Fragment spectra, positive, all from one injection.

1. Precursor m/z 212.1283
57.0703; 101 <C4H9+> / 82.0653; 77 <C5H8N+> / 85.0650; 66 <C5H9O+>
110.0600; 108 <C6H8NO+> / 128.0702; 183 <C6H10NO2+ loss of C5H8O> / 166.1227; 386 <C10H16NO+ loss of CH2O2>
212.1277; 1000 <C11H18NO3+ (precursor)>
Identity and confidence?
Composition C11H18NO3+; not identified further. It comes off at 161 s.

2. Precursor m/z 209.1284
96.0806; 48 <C6H10N+> / 98.0597; 198 <C5H8NO+> / 124.0755; 1000 <C7H10NO+ loss of C4H7NO>
209.1280; 268 <C11H17N2O2+ (precursor)>
What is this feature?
Composition C11H17N2O2+; not identified further. It comes off at 169 s.

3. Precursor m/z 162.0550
91.0541; 53 <C7H7+ loss of C2HNO2> / 116.0492; 61 <C8H6N+ loss of CH2O2> / 118.0649; 1000 <C8H8N+ loss of CO2>
134.0596; 50 <C8H8NO+ loss of CO> / 144.0441; 167 <C9H6NO+ loss of H2O> / 162.0547; 507 <C9H8NO2+ (precursor)>
Which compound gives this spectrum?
C9H7NO2, seen as [M+H]+. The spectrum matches Indole-3-carboxylic acid, O=C(O)c1c[nH]c2ccccc12 (MSI level 2). It comes off at 180 s.

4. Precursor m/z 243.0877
73.0815; 13 / 78.0970; 12 / 80.9069; 15
151.9694; 15 / 154.1965; 15 / 160.8123; 16
172.0865; 200 <C10H10N3+ loss of C2HNO2> / 198.0659; 28 <C11H8N3O+ loss of CH3NO> / 200.0808; 34 <C11H10N3O+ loss of HNCO>
216.0767; 174 <C11H10N3O2+ loss of HCN> / 243.0872; 1000 <C12H11N4O2+ (precursor)>
What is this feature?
[M+H]+ of C12H10N4O2: lumichrome, Cc1cc2nc3[nH]c(=O)[nH]c(=O)c3nc2cc1C. It comes off at 196 s.
Ranked candidates for C12H10N4O2 [M+H]+: lumichrome, Cc1cc2nc3[nH]c(=O)[nH]c(=O)c3nc2cc1C 0.93 | not listed 0.07

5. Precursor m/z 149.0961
55.0183; 95 <C3H3O+ loss of C7H10> / 61.9303; 35 / 62.0942; 39
67.9351; 42 / 79.0543; 229 <C6H7+ loss of C4H6O> / 81.0701; 59 <C6H9+ loss of C4H4O>
93.0698; 351 <C7H9+ loss of C3H4O> / 105.0697; 127 <C8H9+ loss of C2H4O> / 107.0490; 66 <C7H7O+ loss of C3H6>
107.0854; 127 <C8H11+ loss of C2H2O> / 121.0282; 172 / 121.0649; 72 <C8H9O+ loss of C2H4>
121.1010; 152 <C9H13+ loss of CO> / 122.0183; 44 / 125.9610; 75
128.1202; 40 / 131.0854; 110 <C10H11+ loss of H2O> / 149.0959; 1000 <C10H13O+ (precursor)>
Best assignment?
Composition C10H13O+; not identified further. It comes off at 198 s.
Ranked candidates for C10H14O2 [M+H-H2O]+: Perillic acid, C=C(C)C1CC=C(C(=O)O)CC1 0.35 | suspensolide, CC1=CCOC(=O)CC=CCC1 0.04 | not listed 0.61

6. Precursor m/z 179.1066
67.0544; 138 <C5H7+> / 79.0545; 117 <C6H7+> / 91.0543; 310 <C7H7+ loss of C4H8O2>
95.0491; 182 <C6H7O+ loss of C5H8O> / 95.0856; 75 <C7H11+ loss of C4H4O2> / 105.0332; 55 <C7H5O+ loss of C4H10O>
105.0698; 228 <C8H9+ loss of C3H6O2> / 113.0601; 85 <C6H9O2+ loss of C5H6> / 114.0809; 74
117.0699; 153 <C9H9+ loss of C2H6O2> / 119.0852; 357 <C9H11+ loss of C2H4O2> / 128.9506; 72
131.0855; 60 <C10H11+ loss of CH4O2> / 133.1009; 487 <C10H13+ loss of CH2O2> / 143.0855; 224 <C11H11+ loss of 2 H2O>
161.0959; 1000 <C11H13O+ loss of H2O> / 179.1066; 521 <C11H15O2+ (precursor)>
What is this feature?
Ion C11H15O2+, likely [M+H]+ of C11H14O2; structure open. It comes off at 233 s.

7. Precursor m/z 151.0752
79.0543; 41 <C6H7+ loss of C3H4O2> / 91.0541; 119 <C7H7+ loss of C2H4O2> / 105.0697; 139 <C8H9+ loss of CH2O2>
107.0853; 1000 <C8H11+ loss of CO2> / 109.0646; 90 <C7H9O+ loss of C2H2O> / 133.0646; 53 <C9H9O+ loss of H2O>
151.0751; 83 <C9H11O2+ (precursor)>
What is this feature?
Ion C9H11O2+, likely [M+H]+ of C9H10O2; structure open. It comes off at 250 s.
Ranked candidates for C9H10O2 [M+H]+: 3,4-Dimethylbenzoic acid, Cc1ccc(C(=O)O)cc1C 0.23 | Hydrocinnamic acid, O=C(O)CCc1ccccc1 0.09 | 3,5-dimethylbenzoic acid, Cc1cc(C)cc(C(=O)O)c1 0.08 | 2,3-dimethylbenzoic acid, Cc1cccc(C(=O)O)c1C 0.07 | 2,4-dimethylbenzoic acid, Cc1ccc(C(=O)O)c(C)c1 0.05 | not listed 0.48

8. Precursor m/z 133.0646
79.0543; 155 <C6H7+ loss of C3H2O> / 95.0490; 28 <C6H7O+ loss of C3H2> / 103.0541; 77 <C8H7+ loss of CH2O>
105.0697; 677 <C8H9+ loss of CO> / 123.0802; 308 / 133.0646; 1000 <C9H9O+ (precursor)>
Identity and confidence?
Composition C9H9O+; not identified further. It comes off at 251 s.

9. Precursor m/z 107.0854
65.0388; 69 <C5H5+ loss of C3H6> / 79.0543; 139 <C6H7+ loss of C2H4> / 91.0541; 972 <C7H7+ loss of CH4>
105.0697; 425 / 107.0853; 1000 <C8H11+ (precursor)>
What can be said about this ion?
Composition C8H11+; not identified further. It comes off at 251 s.

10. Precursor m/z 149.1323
55.0545; 51 <C4H7+ loss of C7H10> / 65.0389; 40 <C5H5+ loss of C6H12> / 67.0545; 68 <C5H7+ loss of C6H10>
69.0701; 76 <C5H9+ loss of C6H8> / 71.0232; 28 / 79.0545; 213 <C6H7+ loss of C5H10>
81.0699; 244 <C6H9+ loss of C5H8> / 91.0542; 106 <C7H7+ loss of C4H10> / 93.0698; 662 <C7H9+ loss of C4H8>
95.0859; 28 <C7H11+ loss of C4H6> / 103.0542; 30 / 105.0696; 58 <C8H9+ loss of C3H8>
107.0487; 48 / 107.0855; 467 <C8H11+ loss of C3H6> / 121.0285; 133
121.1010; 240 <C9H13+ loss of C2H4> / 149.1323; 1000 <C11H17+ (precursor)>
Which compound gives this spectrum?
Composition C11H17+; not identified further. It comes off at 256 s.

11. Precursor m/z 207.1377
56.9651; 60 / 79.0544; 124 <C6H7+> / 91.0540; 134 <C7H7+>
93.0698; 166 <C7H9+> / 95.0857; 62 <C7H11+> / 105.0696; 299 <C8H9+>
107.0854; 181 <C8H11+> / 119.0854; 214 <C9H11+ loss of C4H8O2> / 133.1011; 179 <C10H13+ loss of C3H6O2>
143.0851; 82 <C11H11+ loss of C2H8O2> / 145.1009; 187 <C11H13+ loss of C2H6O2> / 147.0803; 140 <C10H11O+ loss of C3H8O>
147.1166; 1000 <C11H15+ loss of C2H4O2> / 161.0960; 116 <C11H13O+ loss of C2H6O> / 161.1323; 100 <C12H17+ loss of CH2O2>
171.1165; 199 <C13H15+ loss of 2 H2O> / 189.1267; 263 <C13H17O+ loss of H2O> / 207.1369; 431 <C13H19O2+ (precursor)>
What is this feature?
Composition C13H19O2+; not identified further. It comes off at 257 s.

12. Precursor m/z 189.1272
53.9026; 34 / 56.9651; 88 / 91.0543; 131 <C7H7+ loss of C6H10O>
105.0698; 110 <C8H9+ loss of C5H8O> / 117.0697; 178 <C9H9+ loss of C4H8O> / 119.0852; 485 <C9H11+ loss of C4H6O>
129.0698; 116 <C10H9+ loss of C3H8O> / 133.1013; 288 <C10H13+ loss of C3H4O> / 143.0853; 98 <C11H11+ loss of C2H6O>
145.1008; 708 <C11H13+ loss of C2H4O> / 147.0805; 88 <C10H11O+ loss of C3H6> / 147.1160; 63 <C11H15+ loss of C2H2O>
161.0959; 73 <C11H13O+ loss of C2H4> / 161.1323; 128 <C12H17+ loss of CO> / 171.0802; 49
171.1161; 193 <C13H15+ loss of H2O> / 189.1272; 1000 <C13H17O+ (precursor)>
Identity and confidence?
Composition C13H17O+; not identified further. It comes off at 258 s.

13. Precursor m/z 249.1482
79.0544; 72 <C6H7+> / 81.0701; 138 <C6H9+> / 91.0540; 64 <C7H7+>
93.0696; 63 <C7H9+> / 95.0856; 50 <C7H11+> / 107.0854; 198 <C8H11+>
109.0646; 84 <C7H9O+> / 111.0441; 86 <C6H7O2+> / 125.0597; 46 <C7H9O2+>
135.0802; 49 <C9H11O+> / 137.0596; 1000 <C8H9O2+> / 143.0856; 43 <C11H11+>
147.0803; 43 <C10H11O+> / 151.0749; 45 <C9H11O2+ loss of C6H10O> / 175.1476; 49 <C13H19+ loss of C2H2O3>
185.1327; 84 <C14H17+ loss of CH2O2 + H2O> / 213.1279; 65 <C15H17O+ loss of 2 H2O> / 249.1483; 86 <C15H21O3+ (precursor)>
Identity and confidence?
Composition C15H21O3+; not identified further. It comes off at 260 s.

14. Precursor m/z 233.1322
91.0541; 442 <C7H7+> / 105.0697; 248 <C8H9+> / 117.0697; 168 <C9H9+>
119.0853; 18 <C9H11+> / 129.0699; 28 <C10H9+> / 131.0852; 19 <C10H11+>
155.0854; 98 <C12H11+ loss of C6H6> / 178.0777; 40 / 191.0853; 124 <C15H11+ loss of C3H6>
203.0855; 37 <C16H11+ loss of C2H6> / 204.0930; 43 / 205.1011; 101 <C16H13+ loss of C2H4>
218.1086; 144 <C17H14+•> / 231.1176; 19 / 233.1323; 1000 <C18H17+ (precursor)>
Which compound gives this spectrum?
Composition C18H17+; not identified further. It comes off at 265 s.

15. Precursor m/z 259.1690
67.0545; 79 <C5H7+> / 79.0542; 101 <C6H7+> / 91.0541; 122 <C7H7+>
93.0699; 79 <C7H9+> / 105.0698; 95 <C8H9+> / 117.0695; 277 <C9H9+>
119.0854; 123 <C9H11+> / 131.0854; 378 <C10H11+> / 145.1010; 187 <C11H13+>
157.1011; 176 <C12H13+> / 175.1119; 101 <C12H15O+ loss of C5H8O> / 181.1012; 120 <C14H13+ loss of C3H10O2>
197.1315; 108 <C15H17+ loss of C2H6O2> / 199.1478; 185 <C15H19+ loss of C2H4O2> / 213.1636; 98 <C16H21+ loss of CH2O2>
223.1486; 228 <C17H19+ loss of 2 H2O> / 241.1581; 281 <C17H21O+ loss of H2O> / 259.1693; 1000 <C17H23O2+ (precursor)>
Annotation?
Composition C17H23O2+; not identified further. It comes off at 266 s.

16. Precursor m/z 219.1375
67.0545; 101 <C5H7+> / 79.0544; 139 <C6H7+> / 91.0542; 590 <C7H7+>
105.0698; 152 <C8H9+> / 117.0699; 225 <C9H9+> / 119.0854; 215 <C9H11+>
129.0696; 142 <C10H9+ loss of C4H10O2> / 131.0854; 287 <C10H11+ loss of C4H8O2> / 141.0695; 248 <C11H9+ loss of C3H10O2>
145.1009; 169 <C11H13+ loss of C3H6O2> / 155.0850; 163 <C12H11+ loss of C2H8O2> / 157.1010; 203 <C12H13+ loss of C2H6O2>
159.1166; 552 <C12H15+ loss of C2H4O2> / 173.0959; 175 <C12H13O+ loss of C2H6O> / 173.1327; 250 <C13H17+ loss of CH2O2>
183.1165; 404 <C14H15+ loss of 2 H2O> / 201.1271; 344 <C14H17O+ loss of H2O> / 219.1378; 1000 <C14H19O2+ (precursor)>
What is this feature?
Composition C14H19O2+; not identified further. It comes off at 266 s.

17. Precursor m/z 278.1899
58.0656; 32 <C3H8N+ dimethyliminium> / 84.0808; 81 <C5H10N+> / 91.0541; 351 <C7H7+ benzyl/tropylium>
105.0697; 310 <C8H9+> / 117.0697; 253 <C9H9+> / 129.0696; 31 <C10H9+>
141.0694; 16 <C11H9+> / 155.0852; 82 <C12H11+> / 178.0775; 27
179.0855; 28 <C14H11+ loss of C6H13N> / 191.0852; 161 <C15H11+ loss of C5H13N> / 193.1011; 18 <C15H13+ loss of C5H11N>
204.0935; 22 / 205.1008; 60 <C16H13+ from *C=C1c2ccccc2CCc2ccccc21> / 218.1088; 72 <C17H14+•>
233.1322; 402 <C18H17+ loss of C2H7N> / 278.1899; 1000 <C20H24N+ (precursor)>
What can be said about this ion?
C20H23N, seen as [M+H]+. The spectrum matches Amitriptyline, CN(C)CCC=C1c2ccccc2CCc2ccccc21 (MSI level 2). It comes off at 266 s.

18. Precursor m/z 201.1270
67.0741; 20 / 91.0540; 24 <C7H7+> / 101.0432; 19
105.0695; 27 <C8H9+ loss of C6H8O> / 117.0698; 92 <C9H9+ loss of C5H8O> / 129.0696; 42 <C10H9+ loss of C4H8O>
131.0853; 109 <C10H11+ loss of C4H6O> / 133.0637; 24 <C9H9O+ loss of C5H8> / 133.1013; 23 <C10H13+ loss of C4H4O>
141.0695; 82 <C11H9+ loss of C3H8O> / 145.1011; 65 <C11H13+ loss of C3H4O> / 155.0853; 69 <C12H11+ loss of C2H6O>
157.1013; 140 <C12H13+ loss of C2H4O> / 159.0809; 36 <C11H11O+ loss of C3H6> / 159.1168; 46 <C12H15+ loss of C2H2O>
173.1326; 49 <C13H17+ loss of CO> / 183.1169; 152 <C14H15+ loss of H2O> / 201.1272; 1000 <C14H17O+ (precursor)>
What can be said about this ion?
Composition C14H17O+; not identified further. It comes off at 266 s.

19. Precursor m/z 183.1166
67.0545; 59 <C5H7+> / 91.0543; 50 <C7H7+ loss of C7H8> / 113.9634; 63
115.0541; 34 <C9H7+ loss of C5H8> / 117.0696; 97 <C9H9+ loss of C5H6> / 129.0698; 65 <C10H9+ loss of C4H6>
141.0697; 687 <C11H9+ loss of C3H6> / 155.0853; 208 <C12H11+ loss of C2H4> / 168.0930; 52
183.1167; 1000 <C14H15+ (precursor)>
What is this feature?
Composition C14H15+; not identified further. It comes off at 267 s.

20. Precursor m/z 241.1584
67.0545; 50 <C5H7+> / 107.0856; 59 <C8H11+> / 117.0695; 64 <C9H9+>
117.9126; 43 / 129.0696; 107 <C10H9+> / 131.0853; 88 <C10H11+>
141.0689; 50 <C11H9+> / 143.0853; 83 <C11H11+ loss of C6H10O> / 145.1009; 77 <C11H13+ loss of C6H8O>
157.1010; 345 <C12H13+ loss of C5H8O> / 181.1006; 179 <C14H13+ loss of C3H8O> / 187.8754; 48
195.1161; 54 <C15H15+ loss of C2H6O> / 197.1324; 135 <C15H17+ loss of C2H4O> / 199.1105; 63 <C14H15O+ loss of C3H6>
213.1622; 83 / 223.1481; 344 <C17H19+ loss of H2O> / 241.1584; 1000 <C17H21O+ (precursor)>
Identity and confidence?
Composition C17H21O+; not identified further. It comes off at 267 s.

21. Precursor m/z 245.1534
67.0545; 85 <C5H7+> / 69.0701; 185 <C5H9+> / 84.0808; 161
91.0542; 116 <C7H7+> / 105.0697; 97 <C8H9+> / 117.0696; 450 <C9H9+>
129.0698; 81 <C10H9+> / 131.0852; 442 <C10H11+> / 143.0853; 1000 <C11H11+>
145.1007; 256 <C11H13+> / 157.1011; 88 <C12H13+ loss of C4H8O2> / 181.1007; 91 <C14H13+ loss of C2H8O2>
183.1168; 188 <C14H15+ loss of C2H6O2> / 185.1323; 250 <C14H17+ loss of C2H4O2> / 199.1476; 91 <C15H19+ loss of CH2O2>
209.1317; 154 <C16H17+ loss of 2 H2O> / 227.1430; 167 <C16H19O+ loss of H2O> / 245.1529; 640 <C16H21O2+ (precursor)>
Annotation?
The ion is best explained as C16H21O2+. It comes off at 267 s.

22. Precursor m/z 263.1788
51.0563; 55 / 92.8625; 67 / 95.0852; 127 <C7H11+>
105.0690; 64 <C8H9+> / 133.1015; 81 <C10H13+> / 180.7845; 71
181.1005; 107 <C14H13+ loss of C6H10> / 193.1010; 178 <C15H13+ loss of C5H10> / 195.1165; 136 <C15H15+ loss of C5H8>
207.1163; 185 <C16H15+ loss of C4H8> / 221.1319; 287 <C17H17+ loss of C3H6> / 263.1794; 1000 <C20H23+ (precursor)>
Identity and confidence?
Ion formula probably C20H23+. It comes off at 268 s.

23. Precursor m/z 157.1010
69.0704; 37 <C5H9+ loss of C7H4> / 73.0718; 27 / 74.9377; 64
91.0541; 64 <C7H7+ loss of C5H6> / 92.9481; 57 / 93.0692; 36 <C7H9+ loss of C5H4>
97.0076; 76 / 97.0645; 52 / 106.9916; 62
115.0542; 70 <C9H7+ loss of C3H6> / 115.9639; 224 / 125.0025; 99
129.0696; 667 <C10H9+ loss of C2H4> / 133.9740; 74 / 142.0774; 205 <C11H10+•>
157.1011; 1000 <C12H13+ (precursor)>
Best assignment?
Composition C12H13+; not identified further. It comes off at 268 s.

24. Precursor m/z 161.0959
91.0541; 829 <C7H7+ loss of C4H6O> / 105.0697; 163 <C8H9+ loss of C3H4O> / 117.0697; 1000 <C9H9+ loss of C2H4O>
119.0854; 135 <C9H11+ loss of C2H2O> / 128.0619; 47 / 133.1010; 122 <C10H13+ loss of CO>
143.0853; 188 <C11H11+ loss of H2O> / 161.0958; 901 <C11H13O+ (precursor)>
What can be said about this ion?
Composition C11H13O+; not identified further. It comes off at 269 s.

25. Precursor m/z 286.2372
82.0653; 10 <C5H8N+> / 84.0445; 10 <C4H6NO+> / 86.0599; 12 <C4H8NO+>
87.0678; 25 / 88.0756; 41 <C4H10NO+> / 100.0759; 9 <C5H10NO+>
112.0755; 110 <C6H10NO+> / 143.0937; 35 / 158.0812; 13 <C7H12NO3+>
185.1772; 12 / 199.1924; 18 / 200.2005; 79 <C12H26NO+ loss of C4H6O2>
228.1953; 43 <C13H26NO2+ loss of C3H6O> / 240.1956; 144 <C14H26NO2+ loss of C2H6O> / 271.2137; 191
286.2372; 1000 <C16H32NO3+ (precursor)>
Best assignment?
Ion formula probably C16H32NO3+. It comes off at 270 s.

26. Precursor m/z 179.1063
67.0544; 166 <C5H7+> / 69.0702; 158 <C5H9+> / 79.0543; 185 <C6H7+>
81.0699; 122 <C6H9+ loss of C5H6O2> / 91.0541; 597 <C7H7+ loss of C4H8O2> / 95.0490; 208 <C6H7O+ loss of C5H8O>
95.0852; 108 <C7H11+ loss of C4H4O2> / 105.0698; 370 <C8H9+ loss of C3H6O2> / 117.0696; 166 <C9H9+ loss of C2H6O2>
119.0853; 1000 <C9H11+ loss of C2H4O2> / 128.9500; 77 / 133.0656; 81 <C9H9O+ loss of C2H6O>
133.1010; 931 <C10H13+ loss of CH2O2> / 135.0805; 73 <C9H11O+ loss of C2H4O> / 137.0957; 98 <C9H13O+ loss of C2H2O>
143.0856; 162 <C11H11+ loss of 2 H2O> / 161.0959; 444 <C11H13O+ loss of H2O> / 179.1065; 431 <C11H15O2+ (precursor)>
What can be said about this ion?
Ion C11H15O2+, likely [M+H]+ of C11H14O2; structure open. It comes off at 270 s.

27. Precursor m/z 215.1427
84.9596; 100 / 117.0699; 134 <C9H9+ loss of C6H10O> / 131.0853; 143 <C10H11+ loss of C5H8O>
133.1007; 100 <C10H13+ loss of C5H6O> / 141.0696; 103 <C11H9+ loss of C4H10O> / 145.0647; 112 <C10H9O+ loss of C5H10>
145.1009; 143 <C11H13+ loss of C4H6O> / 155.0852; 159 <C12H11+ loss of C3H8O> / 159.0801; 125 <C11H11O+ loss of C4H8>
159.1166; 79 <C12H15+ loss of C3H4O> / 169.1013; 200 <C13H13+ loss of C2H6O> / 171.1172; 152 <C13H15+ loss of C2H4O>
173.0960; 148 <C12H13O+ loss of C3H6> / 173.1324; 83 <C13H17+ loss of C2H2O> / 176.9383; 75
197.1321; 153 <C15H17+ loss of H2O> / 204.9328; 104 / 215.1427; 1000 <C15H19O+ (precursor)>
Identity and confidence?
Composition C15H19O+; not identified further. It comes off at 273 s.

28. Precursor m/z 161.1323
55.0182; 38 / 55.0545; 73 <C4H7+> / 67.0544; 141 <C5H7+ loss of C7H10>
69.0700; 44 <C5H9+ loss of C7H8> / 79.0542; 102 <C6H7+ loss of C6H10> / 81.0700; 132 <C6H9+ loss of C6H8>
91.0541; 872 <C7H7+ loss of C5H10> / 93.0698; 97 <C7H9+ loss of C5H8> / 95.0854; 87 <C7H11+ loss of C5H6>
105.0333; 52 / 105.0697; 582 <C8H9+ loss of C4H8> / 117.0696; 542 <C9H9+ loss of C3H8>
119.0853; 786 <C9H11+ loss of C3H6> / 128.0618; 52 / 131.0855; 51 <C10H11+ loss of C2H6>
133.1009; 404 <C10H13+ loss of C2H4> / 143.0852; 206 / 161.1322; 1000 <C12H17+ (precursor)>
Identity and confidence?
Composition C12H17+; not identified further. It comes off at 274 s.

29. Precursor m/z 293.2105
67.0544; 72 <C5H7+> / 81.0697; 91 <C6H9+> / 93.0703; 72 <C7H9+>
95.0855; 69 <C7H11+> / 107.0853; 124 <C8H11+> / 109.0651; 63 <C7H9O+>
109.1014; 115 <C8H13+> / 121.1008; 78 <C9H13+> / 133.1009; 69 <C10H13+>
135.1165; 119 <C10H15+> / 145.1004; 69 <C11H13+> / 147.1162; 79 <C11H15+>
151.1113; 121 <C10H15O+> / 163.1109; 137 <C11H15O+> / 247.2052; 190 <C17H27O+ loss of CH2O2>
257.1906; 85 <C18H25O+ loss of 2 H2O> / 275.2003; 1000 <C18H27O2+ loss of H2O> / 293.2096; 245 <C18H29O3+ (precursor)>
Identity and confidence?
Composition C18H29O3+; not identified further. It comes off at 280 s.

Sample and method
Source given for the study: environmental samples
MS platform: Q Exactive
Study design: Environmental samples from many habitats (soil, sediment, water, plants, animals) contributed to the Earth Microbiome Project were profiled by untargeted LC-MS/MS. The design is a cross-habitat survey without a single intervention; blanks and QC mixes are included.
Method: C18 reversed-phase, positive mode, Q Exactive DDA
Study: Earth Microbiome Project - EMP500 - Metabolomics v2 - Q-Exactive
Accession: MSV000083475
